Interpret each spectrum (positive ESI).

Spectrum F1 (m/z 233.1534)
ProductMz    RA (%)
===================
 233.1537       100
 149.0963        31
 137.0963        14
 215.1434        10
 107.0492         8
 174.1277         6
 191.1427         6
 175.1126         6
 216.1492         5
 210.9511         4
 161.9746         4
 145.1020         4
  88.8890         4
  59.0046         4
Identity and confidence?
The ion is C15H21O2+. (p = 1.00). Retention time: 1031 s.
Fragment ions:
- 233.1537 C15H21O2+ (precursor)
- 215.1434 C15H19O+ (H2O lost)
- 191.1427 C13H19O+ (C2H2O lost)
- 175.1126 C12H15O+ (C3H6O lost)
- 149.0963 C10H13O+ (C5H8O lost)
- 145.1020 C11H13+ (C4H8O2 lost)
- 137.0963 C9H13O+ (C6H8O lost)
- 107.0492 C7H7O+

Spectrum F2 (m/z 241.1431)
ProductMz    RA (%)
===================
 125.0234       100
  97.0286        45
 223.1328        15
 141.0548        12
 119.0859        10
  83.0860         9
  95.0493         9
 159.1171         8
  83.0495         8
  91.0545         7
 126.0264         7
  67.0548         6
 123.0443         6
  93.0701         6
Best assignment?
The ion is C13H21O4+. (p = 0.95). Retention time: 1013 s.
Fragment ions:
- 223.1328 C13H19O3+ (H2O lost)
- 159.1171 C12H15+ (CH6O4 lost)
- 141.0548 C7H9O3+
- 125.0234 C6H5O3+
- 123.0443 C7H7O2+
- 119.0859 C9H11+
- 97.0286 C5H5O2+
- 95.0493 C6H7O+
- 93.0701 C7H9+
- 91.0545 C7H7+
- 83.0860 C6H11+
- 83.0495 C5H7O+
- 67.0548 C5H7+

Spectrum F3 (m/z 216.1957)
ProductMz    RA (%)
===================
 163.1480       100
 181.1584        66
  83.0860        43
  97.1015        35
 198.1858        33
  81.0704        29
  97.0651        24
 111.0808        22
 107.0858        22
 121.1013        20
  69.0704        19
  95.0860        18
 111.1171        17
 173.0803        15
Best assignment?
The ion is C12H26NO2+. (p = 1.00). Retention time: 992 s.
Fragment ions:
- 198.1858 C12H24NO+ (H2O lost)
- 181.1584 C12H21O+ (H2O + NH3 lost)
- 163.1480 C12H19+ (2 H2O + NH3 lost)
- 121.1013 C9H13+ (C3H13NO2 lost)
- 111.1171 C8H15+
- 111.0808 C7H11O+
- 107.0858 C8H11+
- 97.1015 C7H13+
- 97.0651 C6H9O+
- 95.0860 C7H11+
- 83.0860 C6H11+
- 81.0704 C6H9+
- 69.0704 C5H9+

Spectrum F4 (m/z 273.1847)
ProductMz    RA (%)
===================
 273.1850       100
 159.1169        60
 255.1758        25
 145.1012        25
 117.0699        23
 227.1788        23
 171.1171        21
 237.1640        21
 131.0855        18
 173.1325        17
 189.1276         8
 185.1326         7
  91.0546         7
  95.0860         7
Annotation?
The ion is C18H25O2+. (p = 1.00). Retention time: 1034 s.
Fragment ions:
- 273.1850 C18H25O2+ (precursor)
- 255.1758 C18H23O+ (H2O lost)
- 237.1640 C18H21+ (2 H2O lost)
- 189.1276 C13H17O+ (C5H8O lost)
- 185.1326 C14H17+ (C4H8O2 lost)
- 173.1325 C13H17+
- 171.1171 C13H15+
- 159.1169 C12H15+
- 145.1012 C11H13+
- 131.0855 C10H11+
- 117.0699 C9H9+
- 95.0860 C7H11+
- 91.0546 C7H7+

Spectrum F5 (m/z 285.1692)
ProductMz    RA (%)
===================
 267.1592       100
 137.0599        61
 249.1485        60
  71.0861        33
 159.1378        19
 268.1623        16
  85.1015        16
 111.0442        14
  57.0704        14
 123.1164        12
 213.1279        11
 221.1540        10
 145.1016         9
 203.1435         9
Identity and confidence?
Likely formula C15H24O5 ([M+H]+, ion C15H25O5+). (p = 0.97). Retention time: 1005 s.
Chance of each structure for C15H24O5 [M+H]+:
- 0.15 Dihydroartemisinin, CC1CCC2C(C)C(O)OC3OC4(C)CCC1C32OO4
- 0.09 Dayaolingzhilactone A, CC1=C(C)C(O)(CCCCCCCCC(=O)O)OC1=O
- 0.76 other
Fragment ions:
- 267.1592 C15H23O4+ (H2O lost)
- 249.1485 C15H21O3+ (2 H2O lost)
- 221.1540 C14H21O2+ (CH2O2 + H2O lost)
- 213.1279 C15H17O+ (H8O4 lost)
- 203.1435 C14H19O+ (CH6O4 lost)
- 159.1378 C9H19O2+
- 145.1016 C11H13+
- 137.0599 C8H9O2+
- 123.1164 C9H15+
- 111.0442 C6H7O2+
- 85.1015 C6H13+
- 71.0861 C5H11+
- 57.0704 C4H9+

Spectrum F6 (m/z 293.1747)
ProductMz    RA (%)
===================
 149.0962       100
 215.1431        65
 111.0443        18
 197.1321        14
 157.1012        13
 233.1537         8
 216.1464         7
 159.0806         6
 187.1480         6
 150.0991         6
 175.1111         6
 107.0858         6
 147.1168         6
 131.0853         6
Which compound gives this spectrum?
The ion is C17H25O4+. (p = 0.99). Retention time: 1027 s.
Fragment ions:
- 233.1537 C15H21O2+ (C2H4O2 lost)
- 215.1431 C15H19O+ (C2H6O3 lost)
- 197.1321 C15H17+ (C2H8O4 lost)
- 187.1480 C14H19+
- 159.0806 C11H11O+
- 157.1012 C12H13+
- 149.0962 C10H13O+
- 147.1168 C11H15+
- 131.0853 C10H11+
- 111.0443 C6H7O2+
- 107.0858 C8H11+

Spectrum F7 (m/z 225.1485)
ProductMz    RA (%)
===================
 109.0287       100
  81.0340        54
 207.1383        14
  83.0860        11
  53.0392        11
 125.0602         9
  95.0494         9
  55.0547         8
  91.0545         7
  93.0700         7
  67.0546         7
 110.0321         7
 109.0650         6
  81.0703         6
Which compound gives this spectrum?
The ion is C13H21O3+. (p = 1.00). Retention time: 998 s.
Fragment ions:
- 207.1383 C13H19O2+ (H2O lost)
- 125.0602 C7H9O2+
- 109.0650 C7H9O+
- 109.0287 C6H5O2+
- 95.0494 C6H7O+
- 93.0700 C7H9+
- 91.0545 C7H7+
- 83.0860 C6H11+
- 81.0703 C6H9+
- 81.0340 C5H5O+
- 67.0546 C5H7+
- 55.0547 C4H7+
- 53.0392 C4H5+

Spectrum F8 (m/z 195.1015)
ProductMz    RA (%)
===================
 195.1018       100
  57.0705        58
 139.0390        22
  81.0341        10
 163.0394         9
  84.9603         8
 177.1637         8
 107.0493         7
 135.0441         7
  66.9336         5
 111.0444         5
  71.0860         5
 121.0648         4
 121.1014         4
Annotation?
Likely formula C11H14O3 ([M+H]+, ion C11H15O3+). (p = 0.96). Retention time: 1042 s.
Fragment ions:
- 195.1018 C11H15O3+ (precursor)
- 139.0390 C7H7O3+ (C4H8 lost)
- 135.0441 C8H7O2+ (C3H8O lost)
- 121.1014 C9H13+ (C2H2O3 lost)
- 121.0648 C8H9O+ (C3H6O2 lost)
- 111.0444 C6H7O2+ (C5H8O lost)
- 107.0493 C7H7O+ (C4H8O2 lost)
- 81.0341 C5H5O+
- 71.0860 C5H11+
- 57.0705 C4H9+

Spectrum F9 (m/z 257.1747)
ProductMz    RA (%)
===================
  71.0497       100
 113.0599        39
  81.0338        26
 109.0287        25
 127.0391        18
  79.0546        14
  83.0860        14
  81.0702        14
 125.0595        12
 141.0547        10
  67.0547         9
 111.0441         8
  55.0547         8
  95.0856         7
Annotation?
The ion is C14H25O4+. (p = 0.99). Retention time: 997 s.
Fragment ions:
- 141.0547 C7H9O3+
- 127.0391 C6H7O3+
- 125.0595 C7H9O2+
- 113.0599 C6H9O2+
- 111.0441 C6H7O2+
- 109.0287 C6H5O2+
- 95.0856 C7H11+
- 83.0860 C6H11+
- 81.0702 C6H9+
- 81.0338 C5H5O+
- 79.0546 C6H7+
- 71.0497 C4H7O+
- 67.0547 C5H7+
- 55.0547 C4H7+

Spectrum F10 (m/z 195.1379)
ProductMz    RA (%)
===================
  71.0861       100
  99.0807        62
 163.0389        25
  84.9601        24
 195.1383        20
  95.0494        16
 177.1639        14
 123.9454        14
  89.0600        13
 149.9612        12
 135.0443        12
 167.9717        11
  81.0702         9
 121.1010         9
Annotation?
The ion is C12H19O2+. (p = 0.99). Retention time: 1022 s.
Fragment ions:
- 195.1383 C12H19O2+ (precursor)
- 121.1010 C9H13+ (C3H6O2 lost)
- 99.0807 C6H11O+ (C6H8O lost)
- 95.0494 C6H7O+
- 81.0702 C6H9+
- 71.0861 C5H11+

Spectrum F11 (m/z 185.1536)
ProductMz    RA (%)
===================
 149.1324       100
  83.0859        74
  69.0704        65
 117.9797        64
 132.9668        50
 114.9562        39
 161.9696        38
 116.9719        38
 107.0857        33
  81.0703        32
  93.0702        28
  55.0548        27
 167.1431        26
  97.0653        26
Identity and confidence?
Likely formula C11H20O2 ([M+H]+, ion C11H21O2+). (p = 0.93). Retention time: 1038 s.
Fragment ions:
- 167.1431 C11H19O+ (H2O lost)
- 149.1324 C11H17+ (2 H2O lost)
- 107.0857 C8H11+ (C3H10O2 lost)
- 97.0653 C6H9O+ (C5H12O lost)
- 93.0702 C7H9+ (C4H12O2 lost)
- 83.0859 C6H11+
- 81.0703 C6H9+
- 69.0704 C5H9+
- 55.0548 C4H7+

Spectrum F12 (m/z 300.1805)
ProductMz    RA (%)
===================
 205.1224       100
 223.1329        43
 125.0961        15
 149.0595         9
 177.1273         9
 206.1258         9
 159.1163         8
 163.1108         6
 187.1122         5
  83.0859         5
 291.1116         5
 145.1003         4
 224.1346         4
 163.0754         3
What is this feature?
Likely formula C15H22O5 ([M+NH4]+, ion C15H26NO5+). (p = 0.99). Retention time: 1023 s.
Fragment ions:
- 223.1329 C13H19O3+ (C2H7NO2 lost)
- 205.1224 C13H17O2+ (C2H9NO3 lost)
- 187.1122 C13H15O+
- 177.1273 C12H17O+
- 159.1163 C12H15+
- 149.0595 C9H9O2+
- 125.0961 C8H13O+
- 83.0859 C6H11+

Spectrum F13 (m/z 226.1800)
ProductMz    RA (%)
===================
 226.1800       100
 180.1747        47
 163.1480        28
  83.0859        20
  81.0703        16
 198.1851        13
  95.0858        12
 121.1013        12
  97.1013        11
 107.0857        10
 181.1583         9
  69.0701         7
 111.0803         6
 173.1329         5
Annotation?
The ion is C13H24NO2+. (p = 1.00). Retention time: 1046 s.
Fragment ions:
- 226.1800 C13H24NO2+ (precursor)
- 198.1851 C12H24NO+ (CO lost)
- 181.1583 C12H21O+ (CH3NO lost)
- 180.1747 C12H22N+ (CH2O2 lost)
- 173.1329 C13H17+ (2 H2O + NH3 lost)
- 163.1480 C12H19+ (CH5NO2 lost)
- 121.1013 C9H13+
- 111.0803 C7H11O+
- 107.0857 C8H11+
- 97.1013 C7H13+
- 95.0858 C7H11+
- 83.0859 C6H11+
- 81.0703 C6H9+
- 69.0701 C5H9+

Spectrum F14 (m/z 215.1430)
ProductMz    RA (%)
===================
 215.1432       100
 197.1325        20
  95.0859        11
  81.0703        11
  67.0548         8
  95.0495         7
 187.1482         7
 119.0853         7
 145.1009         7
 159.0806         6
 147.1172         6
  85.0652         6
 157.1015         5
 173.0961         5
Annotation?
The ion is C15H19O+. (p = 1.00). Retention time: 1028 s.
Fragment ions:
- 215.1432 C15H19O+ (precursor)
- 197.1325 C15H17+ (H2O lost)
- 187.1482 C14H19+ (CO lost)
- 173.0961 C12H13O+ (C3H6 lost)
- 159.0806 C11H11O+ (C4H8 lost)
- 157.1015 C12H13+ (C3H6O lost)
- 147.1172 C11H15+ (C4H4O lost)
- 145.1009 C11H13+ (C4H6O lost)
- 119.0853 C9H11+ (C6H8O lost)
- 95.0859 C7H11+
- 95.0495 C6H7O+
- 85.0652 C5H9O+
- 81.0703 C6H9+
- 67.0548 C5H7+

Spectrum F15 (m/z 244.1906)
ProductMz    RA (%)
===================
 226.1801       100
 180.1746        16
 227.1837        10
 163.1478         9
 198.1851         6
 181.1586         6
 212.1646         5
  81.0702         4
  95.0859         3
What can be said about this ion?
Likely formula C13H25NO3 ([M+H]+, ion C13H26NO3+). Likely class: Fatty Acyls. (p = 0.96). Retention time: 1045 s.
Chance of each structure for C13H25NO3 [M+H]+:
- 0.21 13-amino-13-oxotridecanoic acid, NC(=O)CCCCCCCCCCCC(=O)O (in silico)
- 0.79 other
Fragment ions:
- 226.1801 C13H24NO2+ (H2O lost)
- 212.1646 C12H22NO2+ (CH4O lost)
- 198.1851 C12H24NO+ (CH2O2 lost)
- 181.1586 C12H21O+ (CH5NO2 lost)
- 180.1746 C12H22N+ (CH2O2 + H2O lost)
- 163.1478 C12H19+ (CH7NO3 lost)
- 81.0702 C6H9+

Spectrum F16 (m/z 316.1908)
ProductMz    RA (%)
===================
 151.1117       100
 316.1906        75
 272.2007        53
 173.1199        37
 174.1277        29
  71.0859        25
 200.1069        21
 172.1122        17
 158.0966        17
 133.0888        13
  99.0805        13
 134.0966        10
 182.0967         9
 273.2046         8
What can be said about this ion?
Likely formula C19H25NO3 ([M+H]+, ion C19H26NO3+). (p = 0.77). Retention time: 999 s.
Fragment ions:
- 316.1906 C19H26NO3+ (precursor)
- 272.2007 C18H26NO+ (CO2 lost)
- 200.1069 C13H14NO+
- 182.0967 C13H12N+
- 174.1277 C12H16N+
- 173.1199 C12H15N+•
- 172.1122 C12H14N+
- 158.0966 C11H12N+
- 151.1117 C10H15O+
- 134.0966 C9H12N+
- 99.0805 C6H11O+
- 71.0859 C5H11+

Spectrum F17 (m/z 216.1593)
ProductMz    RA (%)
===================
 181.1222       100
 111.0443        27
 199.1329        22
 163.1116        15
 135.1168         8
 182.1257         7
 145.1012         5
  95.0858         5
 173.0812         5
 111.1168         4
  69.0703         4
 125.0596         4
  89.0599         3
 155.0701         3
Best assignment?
Likely formula C11H18O3 ([M+NH4]+, ion C11H22NO3+). (p = 0.99). Retention time: 1005 s.
Fragment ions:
- 199.1329 C11H19O3+ (NH3 lost)
- 181.1222 C11H17O2+ (H2O + NH3 lost)
- 163.1116 C11H15O+ (2 H2O + NH3 lost)
- 145.1012 C11H13+ (H9NO3 lost)
- 135.1168 C10H15+ (CH7NO3 lost)
- 111.0443 C6H7O2+
- 95.0858 C7H11+

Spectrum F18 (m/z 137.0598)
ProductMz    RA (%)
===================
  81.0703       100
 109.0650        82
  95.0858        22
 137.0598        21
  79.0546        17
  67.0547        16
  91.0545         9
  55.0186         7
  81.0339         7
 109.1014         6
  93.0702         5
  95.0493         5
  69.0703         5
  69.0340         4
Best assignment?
The ion is C8H9O2+. (p = 1.00). Retention time: 1033 s.
Fragment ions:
- 137.0598 C8H9O2+ (precursor)
- 109.0650 C7H9O+ (CO lost)
- 95.0493 C6H7O+ (C2H2O lost)
- 93.0702 C7H9+ (CO2 lost)
- 91.0545 C7H7+ (CH2O2 lost)
- 81.0703 C6H9+ (C2O2 lost)
- 81.0339 C5H5O+ (C3H4O lost)
- 79.0546 C6H7+ (C2H2O2 lost)
- 67.0547 C5H7+ (C3H2O2 lost)
- 55.0186 C3H3O+ (C5H6O lost)

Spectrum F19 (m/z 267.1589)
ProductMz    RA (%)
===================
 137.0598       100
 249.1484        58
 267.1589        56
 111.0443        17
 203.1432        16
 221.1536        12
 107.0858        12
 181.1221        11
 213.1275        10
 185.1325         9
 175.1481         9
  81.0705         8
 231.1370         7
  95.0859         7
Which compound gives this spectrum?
The ion is C15H23O4+. (p = 1.00). Retention time: 1004 s.
Fragment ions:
- 267.1589 C15H23O4+ (precursor)
- 249.1484 C15H21O3+ (H2O lost)
- 221.1536 C14H21O2+ (CH2O2 lost)
- 213.1275 C15H17O+ (3 H2O lost)
- 203.1432 C14H19O+ (CH2O2 + H2O lost)
- 185.1325 C14H17+ (CH6O4 lost)
- 181.1221 C11H17O2+ (C4H6O2 lost)
- 175.1481 C13H19+ (C2H4O4 lost)
- 137.0598 C8H9O2+
- 111.0443 C6H7O2+
- 107.0858 C8H11+
- 95.0859 C7H11+
- 81.0705 C6H9+

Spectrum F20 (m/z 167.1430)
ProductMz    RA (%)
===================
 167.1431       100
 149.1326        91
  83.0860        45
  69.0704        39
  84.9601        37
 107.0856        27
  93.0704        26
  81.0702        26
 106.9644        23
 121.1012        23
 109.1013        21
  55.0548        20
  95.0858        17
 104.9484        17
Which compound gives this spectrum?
The ion is C11H19O+. (p = 1.00). Retention time: 1039 s.
Fragment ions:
- 167.1431 C11H19O+ (precursor)
- 149.1326 C11H17+ (H2O lost)
- 121.1012 C9H13+ (C2H6O lost)
- 109.1013 C8H13+ (C3H6O lost)
- 107.0856 C8H11+ (C3H8O lost)
- 95.0858 C7H11+ (C4H8O lost)
- 93.0704 C7H9+ (C4H10O lost)
- 83.0860 C6H11+ (C5H8O lost)
- 81.0702 C6H9+ (C5H10O lost)
- 69.0704 C5H9+ (C6H10O lost)
- 55.0548 C4H7+

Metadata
Source: Pavona decussata
MS platform: ThermoTM Q-ExactiveTM mass spectrometer
Preparation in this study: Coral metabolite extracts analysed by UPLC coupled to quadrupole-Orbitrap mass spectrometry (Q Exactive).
Material: coral
Project: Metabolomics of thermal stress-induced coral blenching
